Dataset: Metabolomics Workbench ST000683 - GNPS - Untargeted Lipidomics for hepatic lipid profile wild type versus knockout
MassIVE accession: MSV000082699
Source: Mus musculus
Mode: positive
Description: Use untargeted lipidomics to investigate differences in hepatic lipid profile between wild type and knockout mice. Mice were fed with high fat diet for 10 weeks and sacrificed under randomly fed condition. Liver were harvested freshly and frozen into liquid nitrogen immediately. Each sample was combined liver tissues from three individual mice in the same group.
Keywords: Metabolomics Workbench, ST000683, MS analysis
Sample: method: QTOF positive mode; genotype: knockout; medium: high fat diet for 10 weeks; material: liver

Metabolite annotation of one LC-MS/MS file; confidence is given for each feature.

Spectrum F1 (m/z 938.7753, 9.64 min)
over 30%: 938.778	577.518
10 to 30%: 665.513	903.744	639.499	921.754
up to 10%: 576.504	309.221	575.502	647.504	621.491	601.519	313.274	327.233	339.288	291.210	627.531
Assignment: Ion formula C57H105NNaO7+; adduct and structure open. This ion alone may not settle the call. Estimated probability 0.96.

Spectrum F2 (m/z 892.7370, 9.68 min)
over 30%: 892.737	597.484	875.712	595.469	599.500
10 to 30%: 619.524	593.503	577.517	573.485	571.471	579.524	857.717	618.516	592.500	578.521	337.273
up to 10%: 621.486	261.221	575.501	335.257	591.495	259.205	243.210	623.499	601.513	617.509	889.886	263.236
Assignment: Fragments: 875.712 C57H95O6+, 599.500 C39H67O4+, 597.484 C39H65O4+, 595.469 C39H63O4+. Ion formula C57H98NO6+; adduct and structure open. Estimated probability 1.00.

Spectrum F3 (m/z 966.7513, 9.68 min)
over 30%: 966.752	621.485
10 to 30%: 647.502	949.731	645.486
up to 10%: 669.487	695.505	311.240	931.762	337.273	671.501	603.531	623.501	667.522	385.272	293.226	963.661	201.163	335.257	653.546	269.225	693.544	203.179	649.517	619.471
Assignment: Fragments: 949.731 C63H97O6+, 647.502 C43H67O4+, 621.485 C41H65O4+. triacylglycerol; TG 60:13; C63H96O6; [M+NH4]+.

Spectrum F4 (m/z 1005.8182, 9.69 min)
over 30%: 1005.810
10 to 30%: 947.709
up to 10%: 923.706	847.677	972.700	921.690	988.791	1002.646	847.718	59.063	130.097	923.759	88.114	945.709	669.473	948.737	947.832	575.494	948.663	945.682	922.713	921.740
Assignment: No confident match or formula.

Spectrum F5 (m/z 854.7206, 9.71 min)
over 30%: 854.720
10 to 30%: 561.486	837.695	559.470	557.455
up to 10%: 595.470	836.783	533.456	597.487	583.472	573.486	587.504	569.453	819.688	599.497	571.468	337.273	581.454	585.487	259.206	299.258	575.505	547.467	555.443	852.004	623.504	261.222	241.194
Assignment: Fragments: 837.695 C54H93O6+, 595.470 C39H63O4+, 561.486 C36H65O4+, 559.470 C36H63O4+, 557.455 C36H61O4+, 533.456 C34H61O4+. Level 3: TG 51:6 | C54H92O6 | [M+NH4]+.

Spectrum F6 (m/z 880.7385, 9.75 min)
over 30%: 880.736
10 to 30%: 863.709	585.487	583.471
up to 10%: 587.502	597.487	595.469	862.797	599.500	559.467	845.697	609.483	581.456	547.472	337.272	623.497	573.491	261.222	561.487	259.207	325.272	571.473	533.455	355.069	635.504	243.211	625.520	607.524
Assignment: Fragments: 863.709 C56H95O6+, 585.487 C38H65O4+, 583.471 C38H63O4+. Lipid: TG 53:7 (C56H94O6, [M+NH4]+).

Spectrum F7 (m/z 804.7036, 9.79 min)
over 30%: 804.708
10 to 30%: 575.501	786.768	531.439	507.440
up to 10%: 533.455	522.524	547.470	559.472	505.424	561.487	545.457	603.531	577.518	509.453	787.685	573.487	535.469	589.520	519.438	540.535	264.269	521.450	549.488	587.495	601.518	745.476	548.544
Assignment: Main product ions: 575.501 C37H67O4+, 531.439 C34H59O4+, 507.440 C32H59O4+. Ion formula C50H94NO6+; adduct and structure open. Likely class: Glycerolipids. Estimated probability 0.99.

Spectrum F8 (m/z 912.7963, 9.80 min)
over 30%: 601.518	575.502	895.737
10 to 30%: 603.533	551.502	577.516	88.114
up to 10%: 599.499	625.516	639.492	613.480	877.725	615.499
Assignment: Ion formula C58H106NO6+; adduct and structure open. Likely class: Glycerolipids. Estimated probability 0.93.

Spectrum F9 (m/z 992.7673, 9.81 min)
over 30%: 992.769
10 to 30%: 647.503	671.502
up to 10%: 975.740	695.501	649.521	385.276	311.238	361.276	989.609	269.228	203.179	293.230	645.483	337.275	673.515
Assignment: Fragment formulas: 975.740 C65H99O6+, 695.501 C47H67O4+, 671.502 C45H67O4+, 647.503 C43H67O4+. Lipid: TG 62:14 (C65H98O6, [M+NH4]+).

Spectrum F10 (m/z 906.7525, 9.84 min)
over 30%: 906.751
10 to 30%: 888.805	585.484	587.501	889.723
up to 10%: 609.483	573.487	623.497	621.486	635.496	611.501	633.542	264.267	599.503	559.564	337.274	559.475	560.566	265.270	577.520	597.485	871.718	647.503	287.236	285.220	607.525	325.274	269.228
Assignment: Fragments: 587.501 C38H67O4+, 585.484 C38H65O4+. Level 3: TG 55:8 | C58H96O6 | [M+NH4]+. Only the total of carbons and double bonds is known.

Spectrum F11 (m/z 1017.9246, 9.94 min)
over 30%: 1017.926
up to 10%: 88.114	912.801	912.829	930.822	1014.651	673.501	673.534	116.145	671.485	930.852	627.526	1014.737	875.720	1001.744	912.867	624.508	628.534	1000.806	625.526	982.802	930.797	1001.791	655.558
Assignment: No annotation.

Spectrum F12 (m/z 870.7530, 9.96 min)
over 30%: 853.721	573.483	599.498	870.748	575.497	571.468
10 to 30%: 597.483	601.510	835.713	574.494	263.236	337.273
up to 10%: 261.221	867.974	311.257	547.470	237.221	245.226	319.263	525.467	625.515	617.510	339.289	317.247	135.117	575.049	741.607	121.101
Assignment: Main product ions: 853.721 C55H97O6+, 573.483 C37H65O4+, 571.468 C37H63O4+. Ion formula C55H100NO6+; adduct and structure open. Likely class: Glycerolipids. Estimated probability 1.00.

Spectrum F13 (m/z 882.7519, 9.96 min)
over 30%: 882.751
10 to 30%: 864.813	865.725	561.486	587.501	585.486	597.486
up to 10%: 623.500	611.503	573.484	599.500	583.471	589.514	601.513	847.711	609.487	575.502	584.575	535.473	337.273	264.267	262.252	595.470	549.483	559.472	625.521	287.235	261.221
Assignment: Fragment formulas: 865.725 C56H97O6+, 587.501 C38H67O4+, 585.486 C38H65O4+, 561.486 C36H65O4+. Level 3: TG 53:6 | C56H96O6 | [M+NH4]+. Only the total of carbons and double bonds is known.

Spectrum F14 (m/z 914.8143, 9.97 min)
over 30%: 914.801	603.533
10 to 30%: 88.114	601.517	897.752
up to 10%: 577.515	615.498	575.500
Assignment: Assigned ions: 615.498 C39H67O5+, 603.533 C39H71O4+, 601.517 C39H69O4+, 577.515 C37H69O4+, 575.500 C37H67O4+. Ion C58H108NO6+, likely [M+NH4]+ of C58H104O6; structure open. Likely class: Glycerolipids. Estimated probability 0.97.

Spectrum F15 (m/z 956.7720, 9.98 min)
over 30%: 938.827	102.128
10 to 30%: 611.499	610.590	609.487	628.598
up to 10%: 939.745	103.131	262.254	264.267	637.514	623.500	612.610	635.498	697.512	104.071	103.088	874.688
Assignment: Fragments: 611.499 C40H67O4+, 610.590 C42H76NO+, 609.487 C40H65O4+, 102.128 C6H16N+. The ion is best explained as C62H102NO6+.

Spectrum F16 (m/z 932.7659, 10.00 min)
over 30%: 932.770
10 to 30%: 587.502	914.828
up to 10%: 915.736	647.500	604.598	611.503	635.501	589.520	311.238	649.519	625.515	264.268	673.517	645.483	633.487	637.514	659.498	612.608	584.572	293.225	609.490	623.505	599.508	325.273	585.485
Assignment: Fragment formulas: 647.500 C43H67O4+, 587.502 C38H67O4+. Ion formula C60H102NO6+; adduct and structure open. Likely class: Glycerolipids. Estimated probability 0.96.

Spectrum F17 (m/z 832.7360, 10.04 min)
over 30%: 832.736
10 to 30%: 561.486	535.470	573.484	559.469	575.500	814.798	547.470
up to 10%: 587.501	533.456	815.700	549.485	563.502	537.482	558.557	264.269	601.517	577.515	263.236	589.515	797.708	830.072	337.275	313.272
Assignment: Fragment formulas: 573.484 C37H65O4+, 561.486 C36H65O4+, 535.470 C34H63O4+. Ion formula C52H98NO6+; adduct and structure open. Likely class: Glycerolipids. Estimated probability 1.00.

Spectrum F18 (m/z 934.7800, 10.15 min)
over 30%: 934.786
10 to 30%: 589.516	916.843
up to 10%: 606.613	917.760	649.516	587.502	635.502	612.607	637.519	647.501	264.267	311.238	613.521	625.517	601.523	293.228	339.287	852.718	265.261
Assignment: Assigned ions: 917.760 C60H101O6+, 649.516 C43H69O4+, 589.516 C38H69O4+, 587.502 C38H67O4+. Lipid: TG 57:8 (C60H100O6, [M+NH4]+).

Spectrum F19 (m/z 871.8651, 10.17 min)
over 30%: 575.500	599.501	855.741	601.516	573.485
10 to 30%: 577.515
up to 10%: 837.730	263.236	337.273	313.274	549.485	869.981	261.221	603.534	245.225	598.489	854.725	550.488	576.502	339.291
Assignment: Unassigned.

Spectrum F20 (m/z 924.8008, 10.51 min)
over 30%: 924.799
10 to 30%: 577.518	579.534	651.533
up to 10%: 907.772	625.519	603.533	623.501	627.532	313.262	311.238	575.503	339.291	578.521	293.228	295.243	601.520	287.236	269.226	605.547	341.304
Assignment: Peaks explained: 579.534 C37H71O4+, 577.518 C37H69O4+. [M+NH4]+ of TG 56:6, C59H102O6 (rule-based lipid annotation). Only the total of carbons and double bonds is known.

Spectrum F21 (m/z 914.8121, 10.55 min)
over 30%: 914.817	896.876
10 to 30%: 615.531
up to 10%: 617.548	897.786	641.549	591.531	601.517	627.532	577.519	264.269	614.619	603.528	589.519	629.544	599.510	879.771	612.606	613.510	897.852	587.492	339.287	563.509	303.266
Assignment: Assigned ions: 617.548 C40H73O4+, 615.531 C40H71O4+. Level 3: TG 55:4 | C58H104O6 | [M+NH4]+.

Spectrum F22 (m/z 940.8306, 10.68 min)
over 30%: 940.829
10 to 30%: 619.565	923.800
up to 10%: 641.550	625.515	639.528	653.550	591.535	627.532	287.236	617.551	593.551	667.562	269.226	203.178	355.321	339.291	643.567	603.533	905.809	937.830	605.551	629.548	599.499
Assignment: Fragments: 923.800 C60H107O6+, 619.565 C40H75O4+. triacylglycerol; TG 57:5; C60H106O6; [M+NH4]+.
